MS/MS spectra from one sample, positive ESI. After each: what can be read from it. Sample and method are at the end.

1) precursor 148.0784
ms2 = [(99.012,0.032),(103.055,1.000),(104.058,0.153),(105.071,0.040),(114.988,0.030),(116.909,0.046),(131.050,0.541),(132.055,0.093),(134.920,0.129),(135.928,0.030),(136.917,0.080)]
The ion is C9H10NO+. It comes off at 4.1 min.
Fragment ions: 103.055 C8H7+ | 105.071 C8H9+ | 131.050 C9H7O+

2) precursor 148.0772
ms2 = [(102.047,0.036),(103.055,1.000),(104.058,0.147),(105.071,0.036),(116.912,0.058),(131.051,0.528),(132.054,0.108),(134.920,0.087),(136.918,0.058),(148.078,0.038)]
The ion is C9H10NO+. It comes off at 4.2 min.
Fragment ions: 103.055 C8H7+ | 131.051 C9H7O+ | 148.078 C9H10NO+ (precursor)

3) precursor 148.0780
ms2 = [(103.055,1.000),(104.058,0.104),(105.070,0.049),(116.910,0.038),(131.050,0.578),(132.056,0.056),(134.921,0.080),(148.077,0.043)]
The ion is C9H10NO+. It comes off at 5.1 min.
Fragment ions: 103.055 C8H7+ | 105.070 C8H9+ | 131.050 C9H7O+ | 148.077 C9H10NO+ (precursor)

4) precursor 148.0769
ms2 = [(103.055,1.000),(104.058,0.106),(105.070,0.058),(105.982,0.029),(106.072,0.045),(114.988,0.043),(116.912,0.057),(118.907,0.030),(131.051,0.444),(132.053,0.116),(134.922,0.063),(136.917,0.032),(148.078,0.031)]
The ion is C9H10NO+. It comes off at 4.4 min.
Fragment ions: 103.055 C8H7+ | 105.070 C8H9+ | 131.051 C9H7O+ | 148.078 C9H10NO+ (precursor)

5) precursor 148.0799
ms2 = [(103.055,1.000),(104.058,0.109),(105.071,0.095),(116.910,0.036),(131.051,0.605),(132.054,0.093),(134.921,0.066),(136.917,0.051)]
No annotation. It comes off at 4.7 min.

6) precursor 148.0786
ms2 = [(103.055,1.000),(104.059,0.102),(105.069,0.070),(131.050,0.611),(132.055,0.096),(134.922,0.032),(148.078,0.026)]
The ion is C9H10NO+. It comes off at 6.7 min.
Fragment ions: 103.055 C8H7+ | 105.069 C8H9+ | 131.050 C9H7O+ | 148.078 C9H10NO+ (precursor)

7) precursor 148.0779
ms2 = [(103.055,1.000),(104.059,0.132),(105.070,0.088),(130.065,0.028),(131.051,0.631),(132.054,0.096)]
The ion is C9H10NO+. It comes off at 14.9 min.
Fragment ions: 103.055 C8H7+ | 105.070 C8H9+ | 131.051 C9H7O+

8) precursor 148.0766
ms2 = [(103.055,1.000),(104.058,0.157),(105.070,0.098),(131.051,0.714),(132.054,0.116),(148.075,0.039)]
The ion is C9H10NO+. It comes off at 11.6 min.
Fragment ions: 103.055 C8H7+ | 105.070 C8H9+ | 131.051 C9H7O+ | 148.075 C9H10NO+ (precursor)

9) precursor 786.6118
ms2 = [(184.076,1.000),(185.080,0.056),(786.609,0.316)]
The ion is C44H85NO8P+. It comes off at 19.3 min.

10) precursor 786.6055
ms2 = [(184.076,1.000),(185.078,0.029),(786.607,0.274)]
The ion is C44H85NO8P+. It comes off at 19.7 min.

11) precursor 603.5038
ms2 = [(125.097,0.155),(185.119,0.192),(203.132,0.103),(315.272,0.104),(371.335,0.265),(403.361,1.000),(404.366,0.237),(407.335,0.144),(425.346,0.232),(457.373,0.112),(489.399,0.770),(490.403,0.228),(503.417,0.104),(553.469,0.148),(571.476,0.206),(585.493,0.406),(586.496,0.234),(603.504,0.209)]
Tentative composition C38H67O5+. It comes off at 21.4 min.
Fragment ions: 125.097 C8H13O+ | 185.119 C10H17O3+ | 203.132 C10H19O4+ | 315.272 C22H35O+ | 371.335 C26H43O+ | 403.361 C27H47O2+ | 457.373 C30H49O3+ | 489.399 C31H53O4+ | 503.417 C32H55O4+ | 553.469 C37H61O3+ | 571.476 C37H63O4+ | 585.493 C38H65O4+ | 603.504 C38H67O5+ (precursor)

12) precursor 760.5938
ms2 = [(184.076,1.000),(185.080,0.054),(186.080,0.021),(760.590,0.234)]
Likely formula C42H82NO8P ([M+H]+, ion C42H83NO8P+). Class: Glycerophospholipids. It comes off at 18.6 min.

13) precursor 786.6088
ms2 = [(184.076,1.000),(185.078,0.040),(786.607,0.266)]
The ion is C44H85NO8P+. It comes off at 20.2 min.

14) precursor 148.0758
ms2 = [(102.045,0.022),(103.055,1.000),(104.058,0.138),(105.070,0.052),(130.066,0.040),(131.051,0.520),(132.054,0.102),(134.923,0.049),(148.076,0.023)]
The ion is C9H10NO+. It comes off at 5.7 min.
Fragment ions: 103.055 C8H7+ | 105.070 C8H9+ | 130.066 C9H8N+ | 131.051 C9H7O+ | 148.076 C9H10NO+ (precursor)

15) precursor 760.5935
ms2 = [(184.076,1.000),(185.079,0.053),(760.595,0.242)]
Likely formula C42H82NO8P ([M+H]+, ion C42H83NO8P+). Class: Glycerophospholipids. It comes off at 18.8 min.

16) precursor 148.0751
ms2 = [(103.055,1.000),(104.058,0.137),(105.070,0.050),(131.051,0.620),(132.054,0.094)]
The ion is C9H10NO+. It comes off at 5.8 min.
Fragment ions: 103.055 C8H7+ | 105.070 C8H9+ | 131.051 C9H7O+

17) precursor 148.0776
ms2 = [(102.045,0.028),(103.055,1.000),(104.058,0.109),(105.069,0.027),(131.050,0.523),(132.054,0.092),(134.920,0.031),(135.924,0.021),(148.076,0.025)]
The ion is C9H10NO+. It comes off at 6.1 min.
Fragment ions: 103.055 C8H7+ | 131.050 C9H7O+ | 148.076 C9H10NO+ (precursor)

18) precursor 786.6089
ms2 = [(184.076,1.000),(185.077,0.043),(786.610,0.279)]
The ion is C44H85NO8P+. It comes off at 20.3 min.

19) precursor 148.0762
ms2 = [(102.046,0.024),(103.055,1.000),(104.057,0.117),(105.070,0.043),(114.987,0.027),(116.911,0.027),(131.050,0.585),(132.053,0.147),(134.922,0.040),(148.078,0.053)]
The ion is C9H10NO+. It comes off at 5.6 min.
Fragment ions: 103.055 C8H7+ | 105.070 C8H9+ | 131.050 C9H7O+ | 148.078 C9H10NO+ (precursor)

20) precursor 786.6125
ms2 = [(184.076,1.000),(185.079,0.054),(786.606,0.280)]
The ion is C44H85NO8P+. Class: Glycerophospholipids. It comes off at 18.9 min.

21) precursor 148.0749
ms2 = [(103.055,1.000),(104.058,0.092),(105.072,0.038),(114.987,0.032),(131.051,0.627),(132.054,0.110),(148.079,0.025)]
The ion is C9H10NO+. It comes off at 11.9 min.
Fragment ions: 103.055 C8H7+ | 131.051 C9H7O+ | 148.079 C9H10NO+ (precursor)

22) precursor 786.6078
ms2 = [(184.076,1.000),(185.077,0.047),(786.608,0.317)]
The ion is C44H85NO8P+. It comes off at 19.2 min.

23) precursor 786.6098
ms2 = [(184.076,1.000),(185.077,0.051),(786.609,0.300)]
The ion is C44H85NO8P+. Class: Glycerophospholipids. It comes off at 20.0 min.

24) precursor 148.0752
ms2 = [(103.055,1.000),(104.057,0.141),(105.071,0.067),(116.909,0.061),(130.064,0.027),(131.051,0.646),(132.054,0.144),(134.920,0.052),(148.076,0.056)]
The ion is C9H10NO+. It comes off at 5.3 min.
Fragment ions: 103.055 C8H7+ | 105.071 C8H9+ | 131.051 C9H7O+ | 148.076 C9H10NO+ (precursor)

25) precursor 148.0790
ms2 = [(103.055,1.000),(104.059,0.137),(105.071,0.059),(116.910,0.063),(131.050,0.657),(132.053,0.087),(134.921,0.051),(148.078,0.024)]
The ion is C9H10NO+. It comes off at 5.2 min.
Fragment ions: 103.055 C8H7+ | 105.071 C8H9+ | 131.050 C9H7O+ | 148.078 C9H10NO+ (precursor)

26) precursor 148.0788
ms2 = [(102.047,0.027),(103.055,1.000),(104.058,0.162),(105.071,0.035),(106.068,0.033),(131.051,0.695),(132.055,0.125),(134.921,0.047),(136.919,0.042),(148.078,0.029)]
The ion is C9H10NO+. It comes off at 5.1 min.
Fragment ions: 103.055 C8H7+ | 131.051 C9H7O+ | 148.078 C9H10NO+ (precursor)

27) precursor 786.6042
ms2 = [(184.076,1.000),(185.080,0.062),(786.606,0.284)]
The ion is C44H85NO8P+. It comes off at 19.9 min.

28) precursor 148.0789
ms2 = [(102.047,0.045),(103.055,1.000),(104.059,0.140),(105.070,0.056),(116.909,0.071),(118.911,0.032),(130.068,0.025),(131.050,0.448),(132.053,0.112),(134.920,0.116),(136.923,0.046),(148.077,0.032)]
The ion is C9H10NO+. It comes off at 4.5 min.
Fragment ions: 103.055 C8H7+ | 105.070 C8H9+ | 131.050 C9H7O+ | 148.077 C9H10NO+ (precursor)

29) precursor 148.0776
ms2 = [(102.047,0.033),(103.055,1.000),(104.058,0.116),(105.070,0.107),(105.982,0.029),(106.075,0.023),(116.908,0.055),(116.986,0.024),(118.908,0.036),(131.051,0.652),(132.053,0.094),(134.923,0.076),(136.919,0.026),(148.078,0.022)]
The ion is C9H10NO+. It comes off at 4.9 min.
Fragment ions: 103.055 C8H7+ | 105.070 C8H9+ | 131.051 C9H7O+ | 148.078 C9H10NO+ (precursor)

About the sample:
Organism: Desmonostoc sp.
Acquired on: impact
Strain: Cc2 (strain 142)
Fraction: BA8
Study: Fractionation of strain 142 and 5
